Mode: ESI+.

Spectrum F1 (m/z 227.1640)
mass=95.0854, height=78 [C7H11+]
mass=107.0852, height=35 [C8H11+]
mass=109.1009, height=100 [C8H13+]
mass=121.1008, height=35 [C9H13+]
mass=123.1165, height=49 [C9H15+]
mass=129.0695, height=86 [C10H9+ (loss of C3H14O3)]
mass=135.1163, height=44 [C10H15+ (loss of C3H8O3)]
mass=139.0749, height=37 [C8H11O2+ (loss of C5H12O)]
mass=147.0800, height=36 [C10H11O+ (loss of C3H12O2)]
mass=149.1322, height=31 [C11H17+ (loss of C2H6O3)]
mass=151.1481, height=30 [C11H19+ (loss of C2H4O3)]
mass=153.0903, height=33 [C9H13O2+ (loss of C4H10O)]
mass=171.1165, height=51
mass=183.1160, height=37
mass=185.0955, height=31
mass=191.1788, height=60
mass=199.1110, height=71
mass=209.1889, height=35
Which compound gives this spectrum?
Ion C13H23O3+, likely [M+H]+ of C13H22O3; structure open. It comes off at 11.3 min.

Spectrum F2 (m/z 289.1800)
mass=149.0594, height=5 [C9H9O2+]
mass=243.1736, height=12 [C17H23O+ (loss of CH2O2)]
mass=271.1685, height=49 [C18H23O2+ (loss of H2O)]
mass=271.2028, height=2
mass=289.1784, height=100 [C18H25O3+ (precursor)]
What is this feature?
Ion C18H25O3+, likely [M+H]+ of C18H24O3; structure open. It comes off at 11.5 min.

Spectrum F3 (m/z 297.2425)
mass=95.0854, height=23 [C7H11+]
mass=109.1009, height=51 [C8H13+]
mass=121.1007, height=21 [C9H13+]
mass=123.1165, height=37 [C9H15+]
mass=135.0801, height=24 [C9H11O+]
mass=135.1164, height=20 [C10H15+]
mass=137.0957, height=21 [C9H13O+]
mass=140.1065, height=22
mass=149.1319, height=25 [C11H17+]
mass=163.1475, height=20 [C12H19+]
mass=165.1632, height=19 [C12H21+]
mass=221.0954, height=42
mass=233.2255, height=19 [C17H29+ (loss of CH2O2 + H2O)]
mass=241.0982, height=33
mass=261.2202, height=23 [C18H29O+ (loss of 2 H2O)]
mass=279.1375, height=40
mass=279.2309, height=100 [C18H31O2+ (loss of H2O)]
mass=297.2384, height=26 [C18H33O3+ (precursor)]
What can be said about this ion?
The ion is C18H33O3+. It comes off at 12.5 min.

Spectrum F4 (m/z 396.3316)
mass=109.1009, height=3
mass=123.1166, height=4
mass=133.0855, height=100 [C6H13O3+]
mass=141.1635, height=4
mass=149.0594, height=8
mass=150.0620, height=3
mass=151.0956, height=7 [C6H15O4+]
mass=177.1114, height=15 [C8H17O4+]
mass=195.1228, height=5 [C8H19O5+]
mass=224.2364, height=5
mass=239.1480, height=13 [C10H23O6+]
mass=354.3370, height=3
mass=379.2999, height=3
What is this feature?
Ion C20H46NO6+, likely [M+NH4]+ of C20H42O6; structure open. Likely class: Organooxygen compounds. It comes off at 15.7 min.
Ranked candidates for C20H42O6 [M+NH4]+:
- 2-[2-[2-[2-(2-decoxyethoxy)ethoxy]ethoxy]ethoxy]ethanol, CCCCCCCCCCOCCOCCOCCOCCOCCO 0.27
- CCCCCC(C)CCCOCCOCCOCCOCCOCCO 0.05
- CCCCCCC(C)CCOCCOCCOCCOCCOCCO 0.05
- CC(C)CCCCCCCOCCOCCOCCOCCOCCO 0.04
- CCCCCCCC(C)COCCOCCOCCOCCOCCO 0.03
- none of these 0.56

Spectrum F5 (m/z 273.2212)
mass=109.1011, height=5 [C8H13+]
mass=119.0854, height=2 [C9H11+]
mass=127.1115, height=4 [C8H15O+]
mass=133.1010, height=2 [C10H13+]
mass=145.1009, height=2 [C11H13+]
mass=147.1165, height=21 [C11H15+]
mass=149.1321, height=2 [C11H17+]
mass=159.1165, height=7 [C12H15+]
mass=167.1427, height=5 [C11H19O+]
mass=173.1321, height=2 [C13H17+]
mass=191.1425, height=2 [C13H19O+ (loss of C6H10)]
mass=199.1475, height=4 [C15H19+ (loss of C4H10O)]
mass=215.1788, height=2 [C16H23+ (loss of C3H6O)]
mass=217.1580, height=2 [C15H21O+ (loss of C4H8)]
mass=229.1944, height=2 [C17H25+ (loss of C2H4O)]
mass=245.2258, height=3 [C18H29+ (loss of CO)]
mass=255.2103, height=14 [C19H27+ (loss of H2O)]
mass=273.2208, height=100 [C19H29O+ (precursor)]
What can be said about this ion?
The ion is C19H29O+. It comes off at 19.5 min.

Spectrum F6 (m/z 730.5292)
mass=133.0856, height=12 [C6H13O3+]
mass=255.2311, height=100 [C16H31O2+]
Identity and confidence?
Ion C36H76NO13+, likely [M+NH4]+ of C36H72O13; structure open. Likely class: Fatty Acyls. It comes off at 20.4 min.
Ranked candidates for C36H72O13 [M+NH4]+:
- CCCCCCCCCCCCCC(=O)OCCOCCOCCOCCOCCOCCOCCOCCOCCOCCOCCO 0.51
- none of these 0.49

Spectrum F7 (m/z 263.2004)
mass=97.1011, height=2 [C7H13+]
mass=123.1166, height=10 [C9H15+]
mass=132.1380, height=24
mass=135.0802, height=20 [C9H11O+]
mass=147.0802, height=4 [C10H11O+]
mass=149.0957, height=19 [C10H13O+]
mass=151.0750, height=23 [C9H11O2+]
mass=161.0957, height=8 [C11H13O+]
mass=163.1113, height=3 [C11H15O+]
mass=165.0905, height=13 [C10H13O2+ (loss of C7H14)]
mass=175.1113, height=36 [C12H15O+ (loss of C5H12O)]
mass=177.1271, height=3 [C12H17O+ (loss of C5H10O)]
mass=179.1062, height=21 [C11H15O2+ (loss of C6H12)]
mass=189.1269, height=8 [C13H17O+ (loss of C4H10O)]
mass=193.1217, height=2 [C12H17O2+ (loss of C5H10)]
mass=245.1896, height=5 [C17H25O+ (loss of H2O)]
mass=245.2258, height=3
mass=263.2000, height=100 [C17H27O2+ (precursor)]
Identity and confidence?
The ion is C17H27O2+. It comes off at 20.5 min.

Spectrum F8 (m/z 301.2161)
mass=149.0594, height=3
mass=188.0827, height=14
mass=189.0906, height=39 [C12H13O2+]
mass=216.1141, height=7
mass=217.1218, height=100 [C14H17O2+ (loss of C6H12)]
mass=301.2155, height=35 [C20H29O2+ (precursor)]
Identity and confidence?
The ion is C20H29O2+. It comes off at 20.6 min.

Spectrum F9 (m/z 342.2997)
mass=123.1168, height=2 [C9H15+]
mass=127.1115, height=1
mass=183.1739, height=2 [C12H23O+]
mass=185.1532, height=7 [C11H21O2+]
mass=202.1796, height=11 [C11H24NO2+]
mass=242.2110, height=38 [C14H28NO2+]
mass=286.2370, height=2 [C16H32NO3+ (loss of C4H8)]
mass=299.3132, height=4
mass=324.3256, height=1
mass=342.2995, height=100 [C20H40NO3+ (precursor)]
Annotation?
Ion C20H40NO3+, likely [M+H]+ of C20H39NO3; structure open. It comes off at 20.6 min.
Ranked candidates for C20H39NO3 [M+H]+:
- CCCCCCCCC(=O)OCCN1C(C)(C)CC(O)CC1(C)C (in silico) 0.15
- none of these 0.85

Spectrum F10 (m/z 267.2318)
mass=95.0854, height=40 [C7H11+]
mass=97.1011, height=14 [C7H13+]
mass=109.1010, height=36 [C8H13+]
mass=111.1167, height=12 [C8H15+]
mass=113.0596, height=34 [C6H9O2+]
mass=123.1166, height=47 [C9H15+]
mass=137.1321, height=80 [C10H17+]
mass=141.0907, height=15 [C8H13O2+]
mass=151.1477, height=37 [C11H19+]
mass=165.1270, height=33 [C11H17O+]
mass=165.1634, height=14 [C12H21+]
mass=179.1426, height=34 [C12H19O+ (loss of C5H12O)]
mass=183.1374, height=92 [C11H19O2+ (loss of C6H12)]
mass=193.1581, height=12 [C13H21O+ (loss of C4H10O)]
mass=221.2257, height=24 [C16H29+ (loss of CH2O2)]
mass=231.2100, height=22 [C17H27+ (loss of 2 H2O)]
mass=249.2206, height=91 [C17H29O+ (loss of H2O)]
mass=267.2308, height=100 [C17H31O2+ (precursor)]
Identity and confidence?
Ion C17H31O2+, likely [M+H]+ of C17H30O2; structure open. It comes off at 21.7 min.
Ranked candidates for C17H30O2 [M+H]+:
- 4-dodecyl-2-methyl-2H-furan-5-one, CCCCCCCCCCCCC1=CC(C)OC1=O 0.11
- Capensifuranone, CCCC(C)CC(C)CC(C)C1OC(=O)C(C)=C1C 0.07
- 2-heptyl-4-hexyl-2H-furan-5-one, CCCCCCCC1C=C(CCCCCC)C(=O)O1 0.06
- none of these 0.76

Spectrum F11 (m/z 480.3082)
mass=104.1067, height=15 [C5H14NO+]
mass=109.1009, height=3
mass=155.0100, height=4 [C3H8O5P+]
mass=181.0254, height=4
mass=184.0726, height=5 [C5H15NO4P+]
mass=240.0987, height=5 [C8H19NO5P+]
mass=265.2519, height=4
mass=308.2936, height=7 [C20H38NO+]
mass=339.2884, height=100 [C21H39O3+]
Which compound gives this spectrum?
The ion is C23H47NO7P+. Likely class: Glycerophospholipids. It comes off at 22.4 min.

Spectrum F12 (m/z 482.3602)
mass=104.1069, height=100 [C5H14NO+]
mass=124.9997, height=10 [C2H6O4P+]
mass=184.0729, height=38 [C5H15NO4P+]
mass=482.3590, height=15 [C24H53NO6P+ (precursor)]
Identity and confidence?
[M+H]+ of LPC O-16:0, C24H52NO6P; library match, given at the level the spectrum supports. The isomer PC O-16:0 fits about as well. Class: ether lysophosphatidylcholine. It comes off at 22.8 min.

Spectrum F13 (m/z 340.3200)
mass=298.3097, height=100 [C19H40NO+ (loss of C2H2O)]
mass=312.3253, height=53 [C20H42NO+ (loss of CO)]
mass=340.3204, height=57 [C21H42NO2+ (precursor)]
What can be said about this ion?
The ion is C21H42NO2+. It comes off at 23.3 min.

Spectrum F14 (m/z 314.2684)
mass=95.0854, height=92 [C7H11+]
mass=97.1010, height=80 [C7H13+]
mass=99.0803, height=41 [C6H11O+]
mass=109.1010, height=68 [C8H13+]
mass=111.1166, height=39 [C8H15+]
mass=113.0958, height=39 [C7H13O+]
mass=121.1008, height=10 [C9H13+]
mass=123.1165, height=43 [C9H15+]
mass=127.1114, height=18 [C8H15O+]
mass=137.1321, height=24 [C10H17+]
mass=141.1269, height=11 [C9H17O+]
mass=151.1476, height=17 [C11H19+]
mass=165.1632, height=12 [C12H21+]
mass=249.2567, height=16
mass=267.2671, height=10
mass=278.2470, height=16 [C18H32NO+ (loss of 2 H2O)]
mass=296.2578, height=15 [C18H34NO2+ (loss of H2O)]
mass=314.2683, height=100 [C18H36NO3+ (precursor)]
Best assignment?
Ion C18H36NO3+, likely [M+H]+ of C18H35NO3; structure open. It comes off at 24.2 min.

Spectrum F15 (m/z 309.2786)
mass=95.0854, height=17 [C7H11+]
mass=97.1010, height=11 [C7H13+]
mass=109.1009, height=20 [C8H13+]
mass=111.1165, height=9 [C8H15+]
mass=123.1165, height=20 [C9H15+]
mass=137.1320, height=18 [C10H17+]
mass=141.0906, height=14 [C8H13O2+]
mass=151.1113, height=7 [C10H15O+]
mass=151.1475, height=10 [C11H19+]
mass=165.1268, height=12 [C11H17O+]
mass=165.1633, height=9 [C12H21+]
mass=179.1424, height=8 [C12H19O+]
mass=179.1786, height=7 [C13H23+]
mass=183.1373, height=7 [C11H19O2+]
mass=207.1737, height=8 [C14H23O+]
mass=263.2724, height=6
mass=291.2674, height=18 [C20H35O+ (loss of H2O)]
mass=309.2772, height=100 [C20H37O2+ (precursor)]
Identity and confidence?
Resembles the [M+H-H2O]+ spectrum of Lactobacillic acid (CCCCCCC1CC1CCCCCCCCCC(=O)O, m/z 279.2682); the precursor differs by +CH2O. Ion formula C20H37O2+. The formula is firmer than the structure. It comes off at 27.4 min.

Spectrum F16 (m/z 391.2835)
mass=95.0854, height=38 [C7H11+]
mass=97.1010, height=25 [C7H13+]
mass=107.0852, height=15 [C8H11+]
mass=109.1009, height=58 [C8H13+]
mass=111.1165, height=25 [C8H15+]
mass=121.1008, height=24 [C9H13+]
mass=123.0800, height=20 [C8H11O+]
mass=123.1164, height=50 [C9H15+]
mass=125.0957, height=18 [C8H13O+]
mass=135.1165, height=15 [C10H15+]
mass=137.0959, height=19 [C9H13O+]
mass=137.1319, height=24 [C10H17+]
mass=149.0228, height=100 [C8H5O3+]
mass=149.1317, height=21 [C11H17+]
mass=151.1475, height=21 [C11H19+]
mass=163.1475, height=15 [C12H19+]
mass=335.2137, height=19
mass=373.3191, height=22
Best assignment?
Ion C24H39O4+, likely [M+H]+ of C24H38O4; structure open. It comes off at 27.6 min.

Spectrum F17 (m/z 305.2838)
mass=95.0854, height=6 [C7H11+]
mass=97.1010, height=12 [C7H13+]
mass=109.1009, height=8 [C8H13+]
mass=111.1165, height=13 [C8H15+]
mass=123.0801, height=4 [C8H11O+]
mass=123.1165, height=7 [C9H15+]
mass=125.1320, height=6 [C9H17+]
mass=135.0800, height=11 [C9H11O+]
mass=135.1163, height=5 [C10H15+]
mass=137.0957, height=6 [C9H13O+]
mass=137.1320, height=4 [C10H17+]
mass=149.1317, height=4 [C11H17+]
mass=151.0749, height=4
mass=161.0955, height=11
mass=175.1110, height=4
mass=179.1424, height=5 [C12H19O+]
mass=287.2725, height=11 [C21H35+ (loss of H2O)]
mass=305.2825, height=100 [C21H37O+ (precursor)]
Identity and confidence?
The ion is C21H37O+. It comes off at 29.9 min.

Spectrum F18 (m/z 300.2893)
mass=238.2845, height=6
mass=265.3125, height=3
mass=282.2785, height=18 [C18H36NO+ (loss of H2O)]
mass=283.2613, height=100 [C18H35O2+ (loss of NH3)]
What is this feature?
Ion C18H38NO2+, likely [M+H]+ of C18H37NO2; structure open. It comes off at 30.0 min.
Ranked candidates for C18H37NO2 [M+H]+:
- Palmitoylethanolamide, CCCCCCCCCCCCCCCC(=O)NCCO 0.30
- N-dodecyl-6-hydroxyhexanamide, CCCCCCCCCCCCNC(=O)CCCCCO 0.09
- none of these 0.61

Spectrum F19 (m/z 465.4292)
mass=95.0854, height=26 [C7H11+]
mass=97.1011, height=23 [C7H13+]
mass=109.1010, height=61 [C8H13+]
mass=111.0803, height=13 [C7H11O+]
mass=111.1166, height=24 [C8H15+]
mass=121.1009, height=11 [C9H13+]
mass=123.1166, height=45 [C9H15+]
mass=125.1321, height=12 [C9H17+]
mass=137.1321, height=24 [C10H17+]
mass=139.1113, height=12 [C9H15O+]
mass=149.1320, height=12 [C11H17+]
mass=151.1477, height=40 [C11H19+]
mass=163.1477, height=18 [C12H19+]
mass=165.1633, height=13 [C12H21+]
mass=177.1633, height=10 [C13H21+]
mass=191.1788, height=13 [C14H23+]
mass=429.4081, height=17 [C30H53O+ (loss of 2 H2O)]
mass=447.4185, height=100 [C30H55O2+ (loss of H2O)]
What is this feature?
The ion is C30H57O3+. It comes off at 33.5 min.

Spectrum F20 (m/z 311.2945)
mass=95.0854, height=100 [C7H11+]
mass=97.1010, height=43 [C7H13+]
mass=109.1010, height=79 [C8H13+]
mass=111.1166, height=18 [C8H15+]
mass=121.1007, height=6 [C9H13+]
mass=123.1165, height=44 [C9H15+]
mass=125.1321, height=11 [C9H17+]
mass=135.1163, height=5 [C10H15+]
mass=137.1320, height=23 [C10H17+]
mass=139.1479, height=5 [C10H19+]
mass=149.1318, height=7 [C11H17+]
mass=151.1475, height=11 [C11H19+]
mass=165.1633, height=8 [C12H21+]
mass=219.2100, height=5
mass=221.2257, height=14 [C16H29+ (loss of C4H10O2)]
mass=239.2362, height=82 [C16H31O+ (loss of C4H8O)]
mass=276.2761, height=9
mass=294.2867, height=10
What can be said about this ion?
The ion is C20H39O2+. It comes off at 34.6 min.

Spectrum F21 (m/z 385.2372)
mass=188.0827, height=1
mass=189.0903, height=5 [C12H13O2+]
mass=217.1216, height=21 [C14H17O2+]
mass=255.1008, height=3 [C16H15O3+]
mass=270.3143, height=2
mass=283.1684, height=40 [C19H23O2+]
mass=311.1634, height=16 [C20H23O3+ (loss of C4H10O)]
mass=311.2352, height=2 [C22H31O+ (loss of C2H2O3)]
mass=323.3300, height=3
mass=324.3266, height=2
mass=329.1736, height=8 [C20H25O4+ (loss of C4H8)]
mass=339.2309, height=28 [C23H31O2+ (loss of CH2O2)]
mass=356.3783, height=2
mass=366.3694, height=2
mass=367.2259, height=39 [C24H31O3+ (loss of H2O)]
mass=367.3285, height=1
mass=385.2357, height=100 [C24H33O4+ (precursor)]
Which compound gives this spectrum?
The ion is C24H33O4+. It comes off at 35.4 min.

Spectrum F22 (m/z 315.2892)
mass=95.0853, height=56 [C7H11+]
mass=97.1011, height=18 [C7H13+]
mass=109.1010, height=47 [C8H13+]
mass=119.0850, height=10 [C9H11+]
mass=121.1012, height=10 [C9H13+]
mass=123.1165, height=21 [C9H15+]
mass=137.1318, height=16 [C10H17+]
mass=147.1165, height=12 [C11H15+]
mass=157.1008, height=18
mass=161.1317, height=9 [C12H17+]
mass=175.1473, height=10
mass=183.0620, height=9
mass=189.1628, height=26
mass=203.1794, height=13
mass=231.2097, height=18 [C17H27+ (loss of C2H12O3)]
mass=245.2260, height=9 [C18H29+ (loss of CH10O3)]
mass=283.2624, height=100 [C18H35O2+ (loss of CH4O)]
mass=296.3303, height=15
Best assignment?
Ion C19H39O3+, likely [M+H]+ of C19H38O3; structure open. It comes off at 36.7 min.
Ranked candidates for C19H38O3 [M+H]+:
- 2-methoxyethyl hexadecanoate, CCCCCCCCCCCCCCCC(=O)OCCOC 0.18
- none of these 0.82

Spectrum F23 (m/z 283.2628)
mass=109.0660, height=4
mass=123.1527, height=4
mass=133.1626, height=6
mass=139.1432, height=4
mass=149.1402, height=4
mass=153.1441, height=4
mass=163.1946, height=4
mass=177.1365, height=11
mass=185.1840, height=5
mass=195.1743, height=5 [C13H23O+ (loss of C5H12O)]
mass=219.1219, height=4
mass=223.1998, height=7
mass=225.1797, height=5
mass=227.2715, height=8 [C16H35+ (loss of C2O2)]
mass=237.2888, height=12
mass=241.2925, height=6
mass=265.2499, height=100 [C18H33O+ (loss of H2O)]
mass=266.3264, height=24
Which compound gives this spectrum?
The ion is C18H35O2+. May be an in-source fragment. It comes off at 36.7 min.

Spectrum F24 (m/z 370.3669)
mass=241.2200, height=3
mass=296.2826, height=9
mass=314.3575, height=6
mass=334.3182, height=5
mass=335.3745, height=8
mass=340.3404, height=7
mass=352.3543, height=100 [C23H46NO+ (loss of H2O)]
mass=353.2563, height=12
What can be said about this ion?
The ion is C23H48NO2+. It comes off at 39.5 min.

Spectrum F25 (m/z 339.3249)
mass=95.0853, height=100 [C7H11+]
mass=97.1010, height=64 [C7H13+]
mass=109.1009, height=80 [C8H13+]
mass=111.1165, height=38 [C8H15+]
mass=121.1009, height=4
mass=123.1165, height=52 [C9H15+]
mass=125.1320, height=10 [C9H17+]
mass=135.1163, height=5 [C10H15+]
mass=137.1320, height=29 [C10H17+]
mass=149.1320, height=4
mass=151.1476, height=12 [C11H19+]
mass=165.1633, height=7 [C12H21+]
mass=179.1785, height=4 [C13H23+]
mass=193.1942, height=5 [C14H25+]
mass=247.2410, height=4
mass=249.2565, height=16 [C18H33+ (loss of C4H10O2)]
mass=267.2673, height=60 [C18H35O+ (loss of C4H8O)]
mass=304.3066, height=4
What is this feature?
Ion C22H43O2+, likely [M+H]+ of C22H42O2; structure open. It comes off at 43.9 min.

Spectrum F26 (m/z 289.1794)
mass=95.0852, height=46 [C7H11+]
mass=98.9836, height=32
mass=106.0860, height=71
mass=107.0852, height=30 [C8H11+]
mass=109.1012, height=59 [C8H13+]
mass=121.1008, height=76 [C9H13+]
mass=123.1162, height=33 [C9H15+]
mass=135.0800, height=37 [C9H11O+]
mass=135.1161, height=85 [C10H15+]
mass=149.1320, height=52 [C11H17+]
mass=162.9729, height=31
mass=163.1479, height=62 [C12H19+]
mass=177.1628, height=36 [C13H21+]
mass=213.0670, height=45
mass=233.0340, height=36
mass=243.1764, height=31
mass=271.1672, height=45 [C18H23O2+ (loss of H2O)]
mass=289.1808, height=100 [C18H25O3+ (precursor)]
What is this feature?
The ion is C18H25O3+. It comes off at 48.7 min.

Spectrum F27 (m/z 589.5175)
mass=93.0697, height=9 [C7H9+]
mass=95.0854, height=49 [C7H11+]
mass=97.1010, height=26 [C7H13+]
mass=107.0853, height=10 [C8H11+]
mass=109.1009, height=30 [C8H13+]
mass=111.1166, height=15 [C8H15+]
mass=121.1008, height=38 [C9H13+]
mass=123.1165, height=15 [C9H15+]
mass=135.1164, height=35 [C10H15+]
mass=137.1320, height=9 [C10H17+]
mass=149.1319, height=19 [C11H17+]
mass=151.1475, height=8 [C11H19+]
mass=163.1475, height=8 [C12H19+]
mass=233.2254, height=8 [C17H29+]
mass=247.2409, height=7 [C18H31+]
mass=251.2361, height=19 [C17H31O+]
mass=265.2518, height=17 [C18H33O+]
mass=589.5167, height=100 [C38H69O4+ (precursor)]
Best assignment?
Ion C38H69O4+, likely [M+H-H2O]+ of C38H70O5; structure open. Likely class: Glycerolipids. It comes off at 49.5 min.

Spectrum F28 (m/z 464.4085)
mass=123.0801, height=12 [C8H11O+]
mass=138.0909, height=18 [C8H12NO+]
mass=141.0906, height=8 [C8H13O2+]
mass=179.1060, height=6 [C11H15O2+]
mass=196.1324, height=4
mass=324.3251, height=100 [C21H42NO+]
mass=366.3356, height=9 [C23H44NO2+ (loss of C6H10O)]
mass=388.3564, height=4
mass=446.3979, height=5 [C29H52NO2+ (loss of H2O)]
mass=464.4075, height=23 [C29H54NO3+ (precursor)]
Annotation?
Ion C29H54NO3+, likely [M+H]+ of C29H53NO3; structure open. It comes off at 50.0 min.

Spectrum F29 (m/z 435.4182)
mass=95.0854, height=65 [C7H11+]
mass=97.1010, height=48 [C7H13+]
mass=109.1009, height=91 [C8H13+]
mass=111.1165, height=44 [C8H15+]
mass=113.0594, height=25 [C6H9O2+]
mass=123.1165, height=88 [C9H15+]
mass=137.1320, height=100 [C10H17+]
mass=141.0906, height=22 [C8H13O2+]
mass=151.1476, height=49 [C11H19+]
mass=165.1268, height=26 [C11H17O+]
mass=165.1632, height=33 [C12H21+]
mass=179.1423, height=21 [C12H19O+]
mass=179.1788, height=32 [C13H23+]
mass=183.1373, height=66 [C11H19O2+]
mass=207.1735, height=22 [C14H23O+]
mass=221.1890, height=18 [C15H25O+]
mass=417.4079, height=40 [C29H53O+ (loss of H2O)]
mass=435.4179, height=42 [C29H55O2+ (precursor)]
Annotation?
The ion is C29H55O2+. It comes off at 53.7 min.

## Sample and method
Sample origin: Homo sapiens
MS platform: LTQ Orbitrap Velos
Study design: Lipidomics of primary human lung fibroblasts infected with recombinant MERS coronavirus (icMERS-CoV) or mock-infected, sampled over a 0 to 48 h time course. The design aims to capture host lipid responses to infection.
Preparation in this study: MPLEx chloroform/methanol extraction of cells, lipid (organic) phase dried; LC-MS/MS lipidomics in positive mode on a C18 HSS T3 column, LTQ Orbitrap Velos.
Time: 48 h
Treatment: mock infection (control)
Method: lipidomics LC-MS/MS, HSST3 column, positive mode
Material: primary lung fibroblasts
Dataset: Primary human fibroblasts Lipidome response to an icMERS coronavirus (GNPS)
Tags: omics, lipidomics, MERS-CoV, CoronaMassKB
